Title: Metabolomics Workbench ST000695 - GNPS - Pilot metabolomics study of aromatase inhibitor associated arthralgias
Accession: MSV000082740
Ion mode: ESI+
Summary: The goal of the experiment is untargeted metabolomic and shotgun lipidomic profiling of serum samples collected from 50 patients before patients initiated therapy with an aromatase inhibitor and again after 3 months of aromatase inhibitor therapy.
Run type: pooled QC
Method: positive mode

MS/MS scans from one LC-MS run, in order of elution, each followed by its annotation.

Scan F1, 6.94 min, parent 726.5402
strong (>30%): 337.2734 [C21H37O3+] 726.5417 [precursor]
medium (5-30%): 363.2906 [C23H39O3+] 390.2761 [C20H41NO4P+] 585.5219
weak (<5%): 292.2998 305.2828 339.2887 364.2618 [C18H39NO4P+] 460.2799 464.3109 708.5322
Call: Lipid PE O-36:4 (C41H76NO7P, [M+H]+); chains and positions are not fixed.

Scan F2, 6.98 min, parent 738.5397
strong (>30%): 361.2726 [C23H37O3+] 738.5447 [precursor]
medium (5-30%): 378.2765 [C19H41NO4P+] 484.2772 597.5239 [C40H69O3+]
weak (<5%): 184.0726 185.1511 203.1796 [C15H23+] 269.2303 280.3072 293.2881 452.3069 720.5343 736.1656
Call: C42H77NO7P+; most likely C42H76NO7P as [M+H]+. No structure assigned. Class: Glycerophospholipids.

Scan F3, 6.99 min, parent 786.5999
strong (>30%): 184.0728 [C5H15NO4P+] 786.5944 [precursor]
medium (5-30%): 784.0740
weak (<5%): 86.0978 125.0002 [C2H6O4P+] 184.8495 184.8654 184.9619 185.0680 185.1682 502.3275 524.3686 603.5300
Call: PC 36:2, C44H84NO8P, [M+H]+; phosphatidylcholine by its class-specific fragments.

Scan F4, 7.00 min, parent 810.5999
strong (>30%): 184.0728 [C5H15NO4P+] 810.5953 [precursor]
medium (5-30%): 807.9985
weak (<5%): 86.0981 125.0001 [C2H6O4P+] 184.8496 184.8654 184.9620 185.0692 185.1679 506.3562 524.3687 526.3261 627.5287
Call: PC 38:4, C46H84NO8P, [M+H]+; phosphatidylcholine by its class-specific fragments.

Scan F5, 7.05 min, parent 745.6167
strong (>30%): 184.0734 [C5H15NO4P+] 604.5367 745.6090
weak (<5%): 603.5343
Call: SM 37:1;O2, C42H85N2O6P, [M+H]+; sphingomyelin by its class-specific fragments.

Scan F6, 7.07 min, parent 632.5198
strong (>30%): 335.2568 337.2742 [C21H37O3+] 597.4859 [C39H65O4+ (loss of H2O + NH3)] 615.4937 632.5247 [precursor]
medium (5-30%): 261.2232 [C18H29O+] 311.2592 [C19H35O3+] 339.2926 [C24H37N+•]
weak (<5%): 121.1009 163.1489 175.1486 243.2103 [C18H27+] 245.2265 263.2381 333.2425 [C21H33O3+]
Call: Head-group and chain ions give diacylglycerol: DG 18:2_18:3, C39H66O5, [M+NH4]+.

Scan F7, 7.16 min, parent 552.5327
strong (>30%): 264.2685 [C18H34N+] 534.5230 [C35H68NO2+ (loss of H2O)]
medium (5-30%): 252.2686 [C17H34N+] 282.2791 [C18H36NO+] 504.5131 [C34H66NO+ (loss of CH4O2)] 516.5133 [C35H66NO+ (loss of 2 H2O)] 552.5347 [precursor]
weak (<5%): 270.2790
Call: ceramide; Cer 18:1;O2/17:0; C35H69NO3; [M+H]+. Double-bond positions are not determined.

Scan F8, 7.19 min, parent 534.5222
strong (>30%): 264.2693 [C18H34N+] 534.5266 [precursor]
medium (5-30%): 252.2689 [C17H34N+] 282.2798 [C18H36NO+] 516.5145 [C35H66NO+ (loss of H2O)]
weak (<5%): 504.5143
Call: The ion is C35H68NO2+.

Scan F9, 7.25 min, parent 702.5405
strong (>30%): 339.2891 [C21H39O3+] 702.5420 [precursor]
medium (5-30%): 313.2742 [C19H37O3+] 364.2612 [C18H39NO4P+] 561.5234 [C37H69O3+]
weak (<5%): 266.2857 279.2683 [C19H35O+] 311.2563 390.2775 [C20H41NO4P+] 392.2957 436.2863 438.2971 462.2970 [C23H45NO6P+] 684.5307 [C39H75NO6P+ (loss of H2O)]
Call: C39H77NO7P+; most likely C39H76NO7P as [M+H]+. No structure assigned. Class: Glycerophospholipids.

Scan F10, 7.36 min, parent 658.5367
strong (>30%): 337.2732 [C21H37O3+] 339.2886 [C21H39O3+] 623.5001 641.5110 658.5364 [precursor]
medium (5-30%): 269.2245 285.2220 [C20H29O+] 287.2362 [C20H31O+] 311.2557 359.2584 [C23H35O3+] 361.2730 [C23H37O3+]
weak (<5%): 133.0989 159.1138 175.1470 201.1628 203.1798 [C15H23+] 265.2603 267.2126 [C20H27+]
Call: [M+NH4]+ of DG 38:6, C41H68O5 (rule-based lipid annotation).

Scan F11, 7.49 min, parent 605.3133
strong (>30%): 605.3134 [precursor]
medium (5-30%): 223.0515 [C11H12O3P+] 271.2050 [C19H27O+] 279.1141 335.1768
weak (<5%): 159.0803 [C11H11O+] 213.1622 215.1422 241.0618 243.1735 297.1243 305.0323 343.0851 361.0950 417.1580 437.1269 493.1878 549.2524
Call: Bis (2,4-di-tert-butylphenyl) pentaerythritol diphosphite, C33H50O6P2, [M+H]+, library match (level 2). SMILES c1(C(C)(C)C)cc(C(C)(C)C)ccc1OP1OCC2(COP(Oc3ccc(C(C)(C)C)cc3C(C)(C)C)OC2)CO1

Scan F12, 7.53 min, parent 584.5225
strong (>30%): 549.4860 [C35H65O4+ (loss of H2O + NH3)]
medium (5-30%): 285.2422 [C17H33O3+] 311.2581 [C19H35O3+] 313.2735 [C19H37O3+] 339.2889 [C21H39O3+] 567.4939 584.5234 [precursor]
Call: C35H70NO5+; most likely C35H66O5 as [M+NH4]+. No structure assigned. Class: Glycerolipids.

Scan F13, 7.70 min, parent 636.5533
strong (>30%): 337.2740 [C21H37O3+] 339.2892 [C21H39O3+] 601.5169 636.5536 [precursor]
medium (5-30%): 619.5266
weak (<5%): 263.2365
Call: Head-group and chain ions give diacylglycerol: DG 18:1_18:2, C39H70O5, [M+NH4]+.

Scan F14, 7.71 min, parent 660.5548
strong (>30%): 339.2887 [C21H39O3+] 625.5157 643.5258 660.5542 [precursor]
medium (5-30%): 269.2272 [C20H29+] 287.2365 [C20H31O+] 337.2747 [C21H37O3+] 361.2735 [C23H37O3+]
weak (<5%): 203.1805 [C15H23+]
Call: Fragments are those of a diacylglycerol. Mass fits DG 18:1_20:4, C41H70O5, as [M+NH4]+. Chain lengths come from the fragments; sn-positions and double-bond positions are open.

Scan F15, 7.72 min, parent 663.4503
strong (>30%): 495.2653 [C30H40O4P+] 551.3268 [C34H48O4P+] 607.3881 663.4512 [precursor]
medium (5-30%): 439.2020 [C26H32O4P+]
weak (<5%): 327.0758 383.1418 [C22H24O4P+]
Call: Neutral formula C42H63O4P ([M+H]+); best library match Tris(2,4-di-tert-butylphenyl)phosphate, SMILES CC(C)(C)c1ccc(OP(=O)(Oc2ccc(C(C)(C)C)cc2C(C)(C)C)Oc2ccc(C(C)(C)C)cc2C(C)(C)C)c(C(C)(C)C)c1.

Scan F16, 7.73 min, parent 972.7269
strong (>30%): 630.6192 [C42H80NO2+] 954.7201 972.7328 [precursor]
medium (5-30%): 184.0739 264.2713 612.6009 614.5980 648.6284 778.6216 792.6621 814.6401 912.5645 954.7656
weak (<5%): 778.6682 814.6121 912.6149 912.6378 914.6604
Call: C54H101NO13, [M+H]+: Hex2Cer 18:1;O2/24:1 or an isomer (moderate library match).

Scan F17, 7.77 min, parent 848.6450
strong (>30%): 848.6514 [precursor]
medium (5-30%): 184.0731 [C5H15NO4P+] 790.6144 [C47H85NO6P+ (loss of C3H6O)]
weak (<5%): 665.6005 789.6098 [C47H84NO6P+•] 845.9212
Call: ether phosphatidylcholine; PC O-42:6; C50H90NO7P; [M+H]+.

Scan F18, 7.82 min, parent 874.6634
strong (>30%): 874.6650 [precursor]
medium (5-30%): 184.0732 [C5H15NO4P+] 816.6398 [C50H89O6P+•]
weak (<5%): 762.5884 815.6185 815.6480 816.7382
Call: Level 3: PC O-44:7 | C52H92NO7P | [M+H]+.

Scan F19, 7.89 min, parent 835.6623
strong (>30%): 835.6644 [precursor]
medium (5-30%): 652.5986 776.5920 [C44H84NNaO6P+ (loss of C3H9N)]
weak (<5%): 832.9850
Call: Lipid SM 42:2;O2 (C47H93N2O6P, [M+Na]+); chains and positions are not fixed.

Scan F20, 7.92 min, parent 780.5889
strong (>30%): 780.5851 [precursor]
medium (5-30%): 361.2740 [C23H37O3+] 420.3241 [C22H47NO4P+] 639.5684
weak (<5%): 184.0751 [C12H10NO+] 203.1795 [C15H23+] 269.2270 322.3498 335.3284 389.3070 484.2836 [C25H43NO6P+] 494.3597 597.4836 [C32H70O7P+] 721.4811 762.5816 [C45H81NO6P+ (loss of H2O)] 778.1129
Call: The ion is best explained as C45H83NO7P+.

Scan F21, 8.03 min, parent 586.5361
strong (>30%): 551.5014
medium (5-30%): 313.2731 [C19H37O3+] 586.5374 [precursor]
weak (<5%): 569.5106
Call: diacylglycerol; DG 16:0_16:0; C35H68O5; [M+NH4]+.

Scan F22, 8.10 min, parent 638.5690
strong (>30%): 339.2899 [C21H39O3+] 603.5333 [C39H71O4+ (loss of H2O + NH3)] 638.5698 [precursor]
medium (5-30%): 621.5423
weak (<5%): 265.2528
Call: C39H76NO5+; most likely C39H72O5 as [M+NH4]+. No structure assigned. Class: Glycerolipids.

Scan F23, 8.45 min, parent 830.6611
strong (>30%): 184.0734 [C5H15NO4P+] 823.6588
medium (5-30%): 185.0755 195.0385 640.6069 647.5002 [C36H72O7P+] 650.6508 654.6321 668.6438 668.6776 764.5914 771.5063 772.5876 [C43H83NO8P+ (loss of C4H10)] 772.6204 [C44H87NO7P+ (loss of C3H6O)] 778.5949 778.6225 787.5602 812.7145
Call: PC 39:1, C47H92NO8P, [M+H]+; phosphatidylcholine by its class-specific fragments.

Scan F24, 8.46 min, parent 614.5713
strong (>30%): 579.5342 [C37H71O4+ (loss of H2O + NH3)]
medium (5-30%): 313.2740 [C19H37O3+] 341.3050 [C21H41O3+] 614.5751 [precursor]
weak (<5%): 327.2892 597.5532
Call: diacylglycerol; DG 16:0_18:0; C37H72O5; [M+NH4]+. The spectrum gives chain length, not branching or attachment site.

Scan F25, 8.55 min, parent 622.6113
strong (>30%): 604.6025 [C40H78NO2+ (loss of H2O)]
medium (5-30%): 236.2374 [C16H30N+] 264.2690 [C18H34N+] 586.5893 622.6124 [precursor]
weak (<5%): 250.2523 252.2687 254.2484 282.2791 [C18H36NO+] 574.5903
Call: C40H80NO3+; most likely C40H79NO3 as [M+H]+. No structure assigned.

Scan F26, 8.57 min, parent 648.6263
strong (>30%): 264.2685 [C18H34N+] 630.6179 [C42H80NO2+ (loss of H2O)]
medium (5-30%): 282.2806 [C18H36NO+] 612.6067 [C42H78NO+ (loss of 2 H2O)] 648.6261 [precursor]
weak (<5%): 252.2691 262.2540 600.6064
Call: [M+H]+ of Cer 18:1;O2/24:1, C42H81NO3 (rule-based lipid annotation). Double-bond positions are not determined.

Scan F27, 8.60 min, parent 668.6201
strong (>30%): 339.2892 [C21H39O3+] 369.3378 [C23H45O3+] 633.5781 668.6167 [precursor]
medium (5-30%): 605.6011 623.6112 650.6389 651.5876
weak (<5%): 236.2359 264.2667 265.2584 311.2948 340.2935 341.2928 368.3237 370.3555 587.5893 632.5649
Call: Lipid: DG 18:1_20:0 (C41H78O5, [M+NH4]+).

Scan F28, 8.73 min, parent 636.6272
strong (>30%): 264.2686 [C18H34N+] 618.6166 [C41H80NO2+ (loss of H2O)]
medium (5-30%): 282.2792 [C18H36NO+] 600.6066 [C41H78NO+ (loss of 2 H2O)] 636.6263 [precursor]
weak (<5%): 250.2525 252.2690 [C17H34N+] 588.6055
Call: Level 3: Cer 18:1;O2/23:0 | C41H81NO3 | [M+H]+.

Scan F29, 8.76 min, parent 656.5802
strong (>30%): 439.3752 656.5806 [precursor]
medium (5-30%): 183.1732 383.3185 [C23H43O4+] 411.3453 467.4098 [C29H55O4+] 495.4466 523.4609 591.3745
weak (<5%): 97.1012 309.0490 325.0312 355.2989 397.3351 523.4812 621.5638
Call: triacylglycerol; TG 36:0; C39H74O6; [M+NH4]+.
